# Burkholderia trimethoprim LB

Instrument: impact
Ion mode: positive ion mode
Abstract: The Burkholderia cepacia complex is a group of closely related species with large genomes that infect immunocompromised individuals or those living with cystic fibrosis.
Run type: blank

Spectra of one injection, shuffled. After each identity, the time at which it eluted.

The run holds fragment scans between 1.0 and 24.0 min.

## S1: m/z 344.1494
177.0547[100] = C10H9O3+ (loss of C9H13NO2)
145.0282[46] = C9H5O2+ (loss of C10H17NO3)
344.1519[13] = C19H22NO5+ precursor
117.0332[13] = C8H5O+
215.0812[11]
151.0759[11] = C9H11O2+ (loss of C10H11NO3)
178.0575[10]
149.0595[8] = C9H9O2+ (loss of C10H13NO3)
119.0485[6] = C8H7O+
169.0759[5]
91.0541[5]
Assignment: Putatively n-feruloyl-3-methoxytyramine (C19H21NO5, [M+H]+): c1cc(O)c(OC)cc1C=CC(O)=NCCc1ccc(O)c(OC)c1 No standard was run, so an isomer is possible. RT = 6.5 min

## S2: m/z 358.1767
358.1760[100] = C19H24N3O4+ precursor
260.1389[44] = C14H18N3O2+ (loss of C5H6O2)
97.0762[31] = C5H9N2+
136.0763[21] = C8H10NO+
330.1795[11]
151.1228[10] = C9H15N2+
137.0704[10] = C7H9N2O+
329.1591[10]
107.0492[9] = C7H7O+
243.1125[7] = C14H15N2O2+ (loss of C5H9NO2)
70.0646[6] = C4H8N+
215.1174[5] = C13H15N2O+ (loss of C6H9NO3)
Assignment: C19H24N3O4+; most likely C19H23N3O4 as [M+H]+. No structure assigned. (p = 0.96). RT = 4.8 min

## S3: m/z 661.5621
313.2744[100] = C19H37O3+
331.2843[71] = C19H39O4+
239.2370[62] = C16H31O+
314.2778[23]
332.2882[15]
95.0854[15] = C7H11+
109.1009[12] = C8H13+
240.2398[11]
85.1011[10] = C6H13+
71.0852[7] = C5H11+
257.2476[7] = C16H33O2+
83.0852[7] = C6H11+
123.1169[6] = C9H15+
97.1011[4] = C7H13+
Assignment: Composition C38H77O8+; not identified further. Likely class: Glycerolipids. (p = 1.00). RT = 14.7 min

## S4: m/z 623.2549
623.2518[100] = C34H37F2N2O7+ precursor
255.0788[42] = C8H13F2N2O5+
175.1117[41] = C12H15O+
393.0872[34] = C21H14FN2O5+
540.0052[23]
313.1210[19]
181.0249[10]
Assignment: Formula C34H36F2N2O7 ([M+H]+), rings plus double bonds: 17. No structure assigned. RT = 14.1 min

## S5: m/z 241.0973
167.0602[100] = C11H7N2+ (loss of C3H6O2)
241.0971[100] = C14H13N2O2+ precursor
211.0862[80] = C13H11N2O+ (loss of CH2O)
223.0870[46] = C14H11N2O+ (loss of H2O)
185.0708[27] = C11H9N2O+ (loss of C3H4O)
193.0758[25] = C13H9N2+ (loss of CH4O2)
169.0753[21] = C11H9N2+ (loss of C3H4O2)
168.0640[12]
212.0902[9]
206.0833[9]
224.0904[7]
140.0501[6] = C10H6N+ (loss of C4H7NO2)
186.0737[5]
195.0919[5] = C13H11N2+ (loss of CH2O2)
Assignment: C14H13N2O2+; most likely C14H12N2O2 as [M+H]+. No structure assigned. (p = 1.00). RT = 6.6 min.
Candidates for C14H12N2O2 [M+H]+, with the chance of each: 3-hydroxy-1-(9H-pyrido[3,4-b]indol-1-yl)propan-1-one, O=C(CCO)c1nccc2c1[nH]c1ccccc12 (in silico) 0.19; not listed 0.81

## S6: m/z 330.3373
330.3366[100] = C20H44NO2+ precursor
88.0755[20]
106.0861[15]
312.3264[10] = C20H42NO+ (loss of H2O)
84.9594[6]
102.0919[5]
70.0647[4]
150.0577[3]
104.0515[2]
Assignment: Composition C20H44NO2+; not identified further. (p = 1.00). RT = 12.0 min

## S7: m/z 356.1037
310.0974[100] = C20H12N3O+ (loss of CH2O2)
282.1027[65] = C19H12N3+ (loss of C2H2O3)
356.1031[56] = C21H14N3O3+ precursor
311.1003[25]
338.0927[18] = C21H12N3O2+ (loss of H2O)
283.1042[11]
211.0498[10] = C12H7N2O2+ (loss of C9H7NO)
183.0562[8]
255.0913[6] = C18H11N2+ (loss of C3H3NO3)
155.0605[6] = C10H7N2+
119.0494[5] = C8H7O+
339.0957[4]
328.1073[4]
Assignment: C21H14N3O3+; most likely C21H13N3O3 as [M+H]+. No structure assigned. (p = 0.99). RT = 10.2 min.
Candidates for C21H13N3O3 [M+H]+, with the chance of each: Pityriacitrin B, O=C(O)c1cc2c([nH]c3ccccc32)c(C(=O)c2c[nH]c3ccccc23)n1 0.43; O=C(O)c1cc2c([nH]c3ccccc32)c(=O)c(-c2c[nH]c3ccccc23)n1 0.10; not listed 0.47

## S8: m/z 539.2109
539.2091[100] = C24H36NaO12+ precursor
281.0995[67] = C12H18NaO6+
195.0627[44] = C8H12NaO4+
367.1365[21] = C16H24NaO8+ (loss of C8H12O4)
282.1028[8]
453.1719[6] = C20H30NaO10+ (loss of C4H6O2)
196.0668[4]
368.1395[4]
109.0256[2]
454.1761[1]
Assignment: Composition C24H36NaO12+; not identified further. (p = 1.00). RT = 10.0 min

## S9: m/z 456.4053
142.1225[100] = C8H16NO+
456.4055[67] = C27H54NO4+ precursor
283.2634[41] = C18H35O2+ (loss of C9H19NO2)
174.1490[27] = C9H20NO2+
118.0858[7] = C5H12NO2+
143.1259[7]
284.2677[5]
123.1162[5] = C9H15+
175.1512[4]
100.0752[4]
124.1125[3]
74.0600[3]
Assignment: Ion formula probably C27H54NO4+. (p = 0.62). RT = 18.4 min

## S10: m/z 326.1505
167.0603[100] = C11H7N2+ (loss of C7H13NO3)
326.1497[50] = C18H20N3O3+ precursor
185.0707[48] = C11H9N2O+ (loss of C7H11NO2)
280.1440[29] = C17H18N3O+ (loss of CH2O2)
195.0553[15] = C12H7N2O+ (loss of C6H13NO2)
213.0652[12] = C12H9N2O2+ (loss of C6H11NO)
168.0632[9]
186.0741[6]
281.1481[5]
262.1354[4]
224.0821[3]
Assignment: C18H20N3O3+; most likely C18H19N3O3 as [M+H]+. No structure assigned. (p = 0.99). RT = 10.3 min.
Candidates for C18H19N3O3 [M+H]+, with the chance of each: CCC(C)C(NC(=O)c1cc2c(cn1)[nH]c1ccccc12)C(=O)O 0.12; CCC(C)C(NC(=O)c1nccc2c1[nH]c1ccccc12)C(=O)O (in silico) 0.09; CC(C)CC(NC(=O)c1cc2c(cn1)[nH]c1ccccc12)C(=O)O 0.05; not listed 0.74

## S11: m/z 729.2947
729.2935[100] = C32H50NaO17+ precursor
281.0999[74] = C12H18NaO6+
367.1363[52] = C16H24NaO8+
453.1734[31] = C20H30NaO10+
385.1465[24] = C16H26NaO9+
299.1104[21] = C12H20NaO7+
195.0630[21] = C8H12NaO4+
471.1842[14]
539.2095[12] = C24H36NaO12+ (loss of C8H14O5)
368.1406[10]
282.1028[9]
213.0735[8] = C8H14NaO5+
454.1771[7]
557.2219[6]
Assignment: C32H50NaO17+; most likely C32H50O17 as [M+Na]+. No structure assigned. (p = 1.00). RT = 9.8 min.
Candidates for C32H50O17 [M+Na]+, with the chance of each: CC(O)CC(=O)OC(C)CC(=O)OC(C)CC(=O)OC(C)CC(=O)OC(C)CC(=O)OC(C)CC(=O)OC(C)CC(=O)OC(C)CC(=O)O (in silico) 0.23; not listed 0.77

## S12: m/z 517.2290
155.0703[100] = C8H11O3+
69.0335[54] = C4H5O+
241.1070[22] = C12H17O5+
259.1170[6] = C12H19O6+
156.0721[5]
173.0816[5] = C8H13O4+
Assignment: Composition C24H37O12+; not identified further. (p = 0.94). RT = 9.9 min

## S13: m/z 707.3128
155.0701[100] = C8H11O3+
69.0334[53] = C4H5O+
345.1553[36] = C16H25O8+
259.1179[28] = C12H19O6+
241.1067[22] = C12H17O5+
87.0440[20] = C4H7O2+
431.1916[19] = C20H31O10+
173.0808[18] = C8H13O4+
327.1440[13] = C16H23O7+
517.2302[12]
363.1660[12]
277.1297[9]
156.0727[8]
346.1577[7]
Assignment: C32H51O17+; most likely C32H50O17 as [M+H]+. No structure assigned. (p = 1.00). RT = 9.8 min.
Candidates for C32H50O17 [M+H]+, with the chance of each: CC(O)CC(=O)OC(C)CC(=O)OC(C)CC(=O)OC(C)CC(=O)OC(C)CC(=O)OC(C)CC(=O)OC(C)CC(=O)OC(C)CC(=O)O (in silico) 0.22; not listed 0.78

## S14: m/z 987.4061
987.4039[100] = C44H68NaO23+ precursor
453.1729[8] = C20H30NaO10+
367.1371[8]
539.2099[7]
625.2463[5]
281.1000[5] = C12H18NaO6+
557.2203[4]
711.2841[4]
471.1840[3]
643.2575[3]
385.1464[2] = C16H26NaO9+
797.3275[2]
729.2960[2]
540.2139[2]
Assignment: C44H68NaO23+; most likely C44H68O23 as [M+Na]+. No structure assigned. (p = 0.97). RT = 11.5 min.
Candidates for C44H68O23 [M+Na]+, with the chance of each: CC(O)CC(=O)OC(C)CC(=O)OC(C)CC(=O)OC(C)CC(=O)OC(C)CC(=O)OC(C)CC(=O)OC(C)CC(=O)OC(C)CC(=O)OC(C)CC(=O)OC(C)CC(=O)OC(C)CC(=O)O (in silico) 0.20; not listed 0.80

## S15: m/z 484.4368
142.1226[100] = C8H16NO+
484.4358[64] = C29H58NO4+ precursor
311.2953[29]
174.1486[25] = C9H20NO2+
312.2978[7]
143.1261[7]
118.0858[5] = C5H12NO2+
100.0756[4]
74.0601[3]
95.0860[3]
123.1169[3]
175.1516[3]
Assignment: Ion formula probably C29H58NO4+. (p = 0.82). RT = 19.6 min

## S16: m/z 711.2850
711.2830[100] = C32H48NaO16+ precursor
281.0997[72] = C12H18NaO6+
367.1370[64] = C16H24NaO8+
453.1741[33]
195.0628[25] = C8H12NaO4+
539.2105[12]
368.1400[10]
282.1035[9]
454.1769[7]
625.2489[5] = C30H41O14+ (loss of C2H7NaO2)
540.2130[3]
393.1811[3]
626.2505[2]
196.0656[2]
Assignment: Composition C32H48NaO16+; not identified further. (p = 0.99). RT = 11.3 min

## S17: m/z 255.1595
195.1378[100] = C12H19O2+ (loss of C2H4O2)
109.1012[25] = C8H13+ (loss of C6H10O4)
255.1588[20] = C14H23O4+ precursor
196.1409[13]
111.0803[12] = C7H11O+ (loss of C7H12O3)
149.1320[11] = C11H17+ (loss of C3H6O4)
167.1428[11] = C11H19O+ (loss of C3H4O3)
151.1481[10] = C11H19+ (loss of C3H4O4)
137.0957[9] = C9H13O+ (loss of C5H10O3)
95.0852[8] = C7H11+ (loss of C7H12O4)
125.0963[8] = C8H13O+ (loss of C6H10O3)
107.0851[8] = C8H11+ (loss of C6H12O4)
139.0744[7] = C8H11O2+ (loss of C6H12O2)
193.1585[6] = C13H21O+ (loss of CH2O3)
Assignment: Composition C14H23O4+; not identified further. (p = 0.99). RT = 8.4 min

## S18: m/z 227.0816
227.0816[100] = C13H11N2O2+ precursor
181.0760[45] = C12H9N2+ (loss of CH2O2)
209.0706[16] = C13H9N2O+ (loss of H2O)
154.0653[15] = C11H8N+ (loss of C2H3NO2)
157.0757[9] = C10H9N2+ (loss of C3H2O2)
182.0793[7]
156.0658[5]
167.0592[5] = C11H7N2+ (loss of C2H4O2)
185.0704[5] = C11H9N2O+ (loss of C2H2O)
155.0616[5]
191.0594[4] = C13H7N2+ (loss of 2 H2O)
Assignment: C13H11N2O2+; most likely C13H10N2O2 as [M+H]+. No structure assigned. (p = 0.99). RT = 6.3 min.
Candidates for C13H10N2O2 [M+H]+, with the chance of each: Sphecoline G, CC(=O)c1nc(O)cc2c1[nH]c1ccccc12 0.46; 4-methyl-1,10-dihydro-1,10-phenanthroline-2,9-dione, Cc1cc(=O)[nH]c2c1ccc1ccc(=O)[nH]c12 0.07; C=C(O)c1c[nH]c2c(=O)[nH]c3ccccc3c12 0.03; CC(=O)c1cc(=O)[nH]c2[nH]c3ccccc3c12 (in silico) 0.03; not listed 0.41

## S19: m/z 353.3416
69.0698[100] = C5H9+
353.3406[17] = C23H45O2+ precursor
285.2784[14] = C18H37O2+ (loss of C5H8)
70.0729[7]
Assignment: Composition C23H45O2+; not identified further. (p = 0.98). RT = 18.7 min

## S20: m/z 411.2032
393.1914[100] = C22H25N4O3+ (loss of H2O)
394.1947[20]
363.1455[20] = C20H19N4O3+ (loss of C2H8O)
332.1634[17]
377.1603[16] = C21H21N4O3+ (loss of CH6O)
225.1150[12] = C15H15NO+•
364.1497[7]
347.1495[6] = C20H19N4O2+ (loss of C2H8O2)
333.1646[6]
359.1503[5] = C21H19N4O2+ (loss of CH8O2)
Assignment: C22H27N4O4+; most likely C22H26N4O4 as [M+H]+. No structure assigned. (p = 0.70). RT = 6.3 min

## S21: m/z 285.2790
285.2786[100] = C18H37O2+ precursor
89.0597[14]
103.0751[11] = C5H11O2+ (loss of C13H26)
85.1009[10] = C6H13+
83.0856[10] = C6H11+
95.0856[8] = C7H11+ (loss of C11H26O2)
71.0855[7] = C5H11+
97.1010[7] = C7H13+ (loss of C11H24O2)
117.0906[6] = C6H13O2+ (loss of C12H24)
81.0699[6] = C6H9+
69.0703[5] = C5H9+
93.0692[4] = C7H9+ (loss of C11H28O2)
125.0954[4] = C8H13O+ (loss of C10H24O)
121.1012[4] = C9H13+ (loss of C9H24O2)
Assignment: Composition C18H37O2+; not identified further. (p = 1.00). RT = 17.3 min

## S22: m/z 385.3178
385.3171[100] = C20H41N4O3+ precursor
119.0489[40] = C8H7O+
158.0921[20] = C6H12N3O2+
116.0706[18] = C5H10NO2+
70.0650[12] = C4H8N+
175.1190[12] = C6H15N4O2+
105.0694[7] = C8H9+
112.0863[7] = C5H10N3+
267.1230[6]
130.0965[5] = C5H12N3O+
Assignment: C20H41N4O3+; most likely C20H40N4O3 as [M+H]+. No structure assigned. (p = 0.97). RT = 10.3 min.
Candidates for C20H40N4O3 [M+H]+, with the chance of each: C14:0 N-Acyl Arginine, CCCCCCCCCCCCCC(=O)NC(CCCN=C(N)N)C(=O)O 0.17; not listed 0.83

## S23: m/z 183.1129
155.1180[100] = C8H15N2O+ (loss of CO)
127.1229[39] = C7H15N2+ (loss of C2O2)
181.0968[31]
183.1121[31] = C9H15N2O2+ precursor
99.0558[16] = C4H7N2O+ (loss of C5H8O)
86.0965[13] = C5H12N+ (loss of C4H3NO2)
125.0709[11] = C6H9N2O+ (loss of C3H6O)
115.0539[10]
112.0633[10]
156.1215[9]
70.0649[9] = C4H8N+ (loss of C5H7NO2)
138.1272[7]
98.0960[5] = C6H12N+ (loss of C3H3NO2)
128.1262[5]
Assignment: Composition C9H15N2O2+; not identified further. (p = 0.99). RT = 3.0 min

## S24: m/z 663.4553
495.2659[100] = C30H40O4P+ (loss of C12H24)
663.4534[75] = C42H64O4P+ precursor
439.2035[71] = C26H32O4P+
496.2698[30]
383.1411[23] = C22H24O4P+
440.2072[20]
607.3920[15] = C38H56O4P+ (loss of C4H8)
551.3288[13] = C34H48O4P+ (loss of C8H16)
608.3957[6]
497.2743[6]
552.3298[6]
384.1447[5]
327.0798[4]
363.1735[3]
Assignment: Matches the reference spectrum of Tris(2,4-di-tert-butylphenyl)phosphate. Formula C42H63O4P, ion [M+H]+, structure CC(C)(C)c1ccc(OP(=O)(Oc2ccc(C(C)(C)C)cc2C(C)(C)C)Oc2ccc(C(C)(C)C)cc2C(C)(C)C)c(C(C)(C)C)c1. RT = 22.8 min

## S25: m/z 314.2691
132.1017[100] = C6H14NO2+ (loss of C12H22O)
86.0962[94] = C5H12N+
133.1060[10]
95.0851[7] = C7H11+
314.2693[7] = C18H36NO3+ precursor
87.0994[7]
268.2660[5]
183.1742[4] = C12H23O+ (loss of C6H13NO2)
Assignment: C18H36NO3+; most likely C18H35NO3 as [M+H]+. No structure assigned. (p = 0.98). RT = 12.7 min.
Candidates for C18H35NO3 [M+H]+, with the chance of each: 2-(dodecanoylamino)-4-methylpentanoic acid, CCCCCCCCCCCC(=O)NC(CC(C)C)C(=O)O 0.30; not listed 0.70

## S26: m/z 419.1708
119.0488[100] = C8H7O+
283.1180[17] = C14H19O6+ (loss of C8H8O2)
120.0531[11]
265.1067[6] = C14H17O5+ (loss of C8H10O3)
289.1544[6]
129.0540[5] = C6H9O3+
Assignment: C22H27O8+; most likely C22H26O8 as [M+H]+. No structure assigned. (p = 0.92). RT = 8.5 min

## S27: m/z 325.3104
69.0698[100] = C5H9+
285.2790[24] = C18H37O2+ (loss of C3H4)
257.2479[18] = C16H33O2+ (loss of C5H8)
325.3089[16] = C21H41O2+ precursor
267.2692[7]
70.0737[7]
95.0858[6] = C7H11+
Assignment: C21H41O2+; most likely C21H40O2 as [M+H]+. No structure assigned. (p = 0.83). RT = 17.4 min.
Candidates for C21H40O2 [M+H]+, with the chance of each: 3-Methyl-3-butenyl hexadecanoate, C=C(C)CCOC(=O)CCCCCCCCCCCCCCC 0.23; 2-methylbut-1-enyl hexadecanoate, CCCCCCCCCCCCCCCC(=O)OC=C(C)CC 0.04; not listed 0.73

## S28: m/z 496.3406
184.0732[100] = C5H15NO4P+
496.3400[64] = C24H51NO7P+ precursor
104.1069[49] = C5H14NO+
86.0964[14] = C5H12N+
124.9993[13] = C2H6O4P+
185.0771[4]
166.0629[4] = C5H13NO3P+
105.1097[4]
478.3292[4]
Assignment: [M+H]+ of LPC 16:0, C24H50NO7P (rule-based lipid annotation). The spectrum gives chain length, not branching or attachment site. RT = 11.7 min
